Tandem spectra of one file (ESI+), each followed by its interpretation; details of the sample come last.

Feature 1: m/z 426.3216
81.0702 28 C6H9+
89.0599 77
93.0700 36 C7H9+
95.0856 36 C7H11+
97.0648 27 C6H9O+
99.0442 37 C5H7O2+
105.0700 29 C8H9+
107.0856 71 C8H11+
109.0649 24 C7H9O+
109.1014 46 C8H13+
117.0699 28 C9H9+
119.0857 36 C9H11+
121.1014 27 C9H13+
131.0705 25 C6H11O3+
131.0857 28 C10H11+
133.0861 46
133.1011 29 C10H13+
135.1169 85 C10H15+
145.1016 35 C11H13+
163.1120 62 C11H15O+
181.1223 48 C11H17O2+
213.1483 100 C12H21O3+
Result: Ion C24H44NO5+, likely [M+NH4]+ of C24H40O5; structure open. Confidence 0.95. Retention 595 s.

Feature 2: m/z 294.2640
85.1014 19 C6H13+
89.0598 100
107.0704 5 C4H11O3+
133.0861 29
151.0967 90 C6H15O4+
277.2378 27 C15H33O4+ (NH3 lost)
Result: Ion C15H36NO4+, likely [M+NH4]+ of C15H32O4; structure open. Likely class: Organooxygen compounds. Confidence 0.99. Retention 595 s.
Structure candidates for C15H32O4 [M+NH4]+, most likely first: 0.45 2-[2-(2-nonoxyethoxy)ethoxy]ethanol, CCCCCCCCCOCCOCCOCCO; 0.04 2-[2-[2-(7-methyloctoxy)ethoxy]ethoxy]ethanol, CC(C)CCCCCCOCCOCCOCCO; 0.51 none of these

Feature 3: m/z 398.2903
79.0545 14 C6H7+
81.0701 21 C6H9+
91.0543 22 C7H7+
93.0700 20 C7H9+
95.0857 16 C7H11+
99.0442 100 C5H7O2+
101.0598 43 C5H9O2+
105.0700 20 C8H9+
117.0700 29 C9H9+
119.0857 21 C9H11+
129.0548 25 C6H9O3+
129.0701 22 C10H9+
131.0705 83 C6H11O3+
131.0854 34 C10H11+
133.1013 18 C10H13+
143.0858 18 C11H11+
145.1013 26 C11H13+
157.1014 15 C12H13+
159.1171 16 C12H15+
169.1012 15 C13H13+
171.1168 15 C13H15+
187.1483 30 C14H19+
Result: The ion is C22H40NO5+. Likely class: Fatty Acyls. Confidence 1.00. Retention 596 s.

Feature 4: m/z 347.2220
79.0545 24 C6H7+
81.0701 37 C6H9+
91.0543 43 C7H7+
93.0700 26 C7H9+
95.0492 19 C6H7O+
97.0649 100 C6H9O+
105.0700 30 C8H9+
107.0492 41 C7H7O+
107.0856 19 C8H11+
109.0649 35 C7H9O+
117.0699 35 C9H9+
119.0856 26 C9H11+
129.0699 20 C10H9+
131.0856 29 C10H11+
143.0857 21 C11H11+
145.0649 39 C10H9O+
145.1013 21 C11H13+
149.0962 49 C10H13O+
175.1119 20 C12H15O+
185.0962 21 C13H13O+
187.1118 19 C13H15O+
315.1952 38 C20H27O3+ (CH4O lost)
Result: Ion C21H31O4+, likely [M+H]+ of C21H30O4; structure open. Confidence 0.83. Retention 596 s.

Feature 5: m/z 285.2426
81.0701 19 C6H9+
83.0857 8 C6H11+
85.1014 17 C6H13+
95.0856 32 C7H11+
97.1013 7 C7H13+
105.0700 7 C8H9+
109.1013 16 C8H13+
123.1168 8 C9H15+
129.0700 6
143.0857 7
155.0857 7
169.1012 10
171.1170 6
183.1170 7
211.1484 26
211.2054 6 C14H27O+ (C3H6O2 lost)
225.1280 9
225.1638 9
229.2165 9 C14H29O2+ (C3H4O lost)
235.1483 7
253.1592 9
285.2428 100 precursor
Result: The ion is C17H33O3+. Possibly formed in the source. Confidence 0.93. Retention 596 s.

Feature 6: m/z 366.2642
91.0542 23 C7H7+
97.0648 33 C6H9O+
105.0698 24 C8H9+
117.0698 26 C9H9+
119.0855 20 C9H11+
129.0698 19 C10H9+
131.0855 30 C10H11+
141.0698 22 C11H9+
143.0855 28 C11H11+
145.1011 96 C11H13+
157.1011 21 C12H13+
159.1168 49 C12H15+
169.1011 66 C13H13+
183.1168 31 C14H15+
185.0961 24 C13H13O+
185.1322 17 C14H17+
187.1116 100 C13H15O+
199.1689 35 C12H23O2+
201.1272 19 C14H17O+
211.1117 18
219.1379 93 C14H19O2+
229.1223 24
Result: The ion is C21H36NO4+. Confidence 0.98. Retention 597 s.

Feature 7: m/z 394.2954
81.0702 25 C6H9+
91.0544 26 C7H7+
93.0701 24 C7H9+
95.0857 20 C7H11+
97.0649 100 C6H9O+
105.0700 22 C8H9+
107.0857 21 C8H11+
117.0699 19 C9H9+
119.0857 34 C9H11+
129.0701 21 C10H9+
131.0857 28 C10H11+
133.1013 29 C10H13+
143.0856 20 C11H11+
145.1014 33 C11H13+
157.1014 28 C12H13+
159.1170 22 C12H15+
161.0962 23 C11H13O+
169.1012 29 C13H13+
187.1121 31 C13H15O+
219.1381 24 C14H19O2+
299.2005 48 C20H27O2+ (C3H13NO2 lost)
331.2269 30 C21H31O3+ (C2H9NO lost)
Result: The ion is C23H40NO4+. Confidence 0.91. Retention 599 s.

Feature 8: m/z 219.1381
99.0442 100 C5H7O2+
107.0856 6 C8H11+
125.0598 8 C7H9O2+ (C7H10 lost)
145.1013 7 C11H13+ (C3H6O2 lost)
173.0963 4 C12H13O+ (C2H6O lost)
176.0833 5
177.0912 5 C11H13O2+ (C3H6 lost)
219.1383 72 precursor
Result: The ion is C14H19O2+. Confidence 0.99. Retention 600 s.

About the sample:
Source given for the study: Ocean Environmental Samples
Instrument: Q Exactive
Method: Q Exactive
Data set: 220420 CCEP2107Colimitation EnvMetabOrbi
